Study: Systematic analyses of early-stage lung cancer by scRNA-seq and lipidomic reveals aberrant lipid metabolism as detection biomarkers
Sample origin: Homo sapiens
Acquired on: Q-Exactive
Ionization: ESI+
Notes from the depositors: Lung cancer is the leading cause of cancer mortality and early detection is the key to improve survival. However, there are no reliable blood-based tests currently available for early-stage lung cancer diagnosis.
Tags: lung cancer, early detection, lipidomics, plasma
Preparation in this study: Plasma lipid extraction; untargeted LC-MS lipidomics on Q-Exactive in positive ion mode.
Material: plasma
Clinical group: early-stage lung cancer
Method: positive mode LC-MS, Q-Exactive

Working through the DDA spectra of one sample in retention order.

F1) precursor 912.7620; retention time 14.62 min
67.055 54 C5H7+
69.071 19 C5H9+
71.086 22 C5H11+
79.055 14 C6H7+
81.071 62 C6H9+
91.055 16 C7H7+
93.071 23 C7H9+
95.086 66 C7H11+
99.081 16 C6H11O+
107.086 18 C8H11+
109.102 26 C8H13+
121.102 16 C9H13+
147.117 24 C11H15+
184.073 17
279.232 13 C18H31O2+
599.504 73 C39H67O4+
615.499 100 C39H67O5+
616.503 19
-> Tentative composition C57H102NO7+.

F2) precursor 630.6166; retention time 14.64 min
56.050 3
67.055 3
79.055 3
81.071 4
82.066 10 C5H8N+
83.086 2
91.931 3
95.086 4
96.081 2
250.253 8 C17H32N+
262.253 100 C18H32N+
263.257 8
264.268 6 C18H34N+
280.264 11 C18H34NO+
612.607 5 C42H78NO+
630.619 25 C42H80NO2+ (precursor)
-> Composition C42H80NO2+; not identified further. Confidence 1.00.

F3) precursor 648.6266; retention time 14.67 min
57.071 6 C4H9+
67.055 3
81.071 3
82.066 9 C5H8N+
95.086 3
147.117 7 C11H15+
235.052 4
250.253 9 C17H32N+
262.253 100 C18H32N+
263.257 9
264.269 4
280.263 10 C18H34NO+
291.114 4
347.177 3
441.292 4
612.608 4
630.618 21 C42H80NO2+
631.622 6
-> Ion C42H82NO3+, likely [M+H]+ of C42H81NO3; structure open. Confidence 0.99.

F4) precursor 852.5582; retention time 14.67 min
69.071 10 C5H9+
81.071 16 C6H9+
86.097 22 C5H12N+
93.070 9 C7H9+
95.086 20 C7H11+
105.070 10 C8H9+
107.086 9 C8H11+
109.102 10 C8H13+
125.000 11 C2H6O4P+
147.117 10 C11H15+
159.117 20 C12H15+
184.074 100 C5H15NO4P+
277.216 12 C18H29O2+
367.336 31 C27H43+
368.340 9
399.362 35 C28H47O+
403.312 23
405.310 11
-> Fragments are those of a phosphatidylcholine. Mass fits PC 42:11, C50H78NO8P, as [M+H]+.

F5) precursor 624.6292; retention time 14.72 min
57.071 4 C4H9+
60.045 20 C2H6NO+
67.055 5 C5H7+
70.066 7 C4H8N+
81.071 17 C6H9+
83.086 5 C6H11+
91.931 31
95.086 20 C7H11+
97.102 5 C7H13+
109.102 7 C8H13+
225.043 11
239.094 5
266.284 28 C18H36N+
284.295 50 C18H38NO+
340.356 26 C22H46NO+
606.618 100 C40H80NO2+
607.623 24
624.630 51 C40H82NO3+ (precursor)
-> [M+H]+ of Cer 40:0;O2, C40H81NO3. Confidence 0.93.
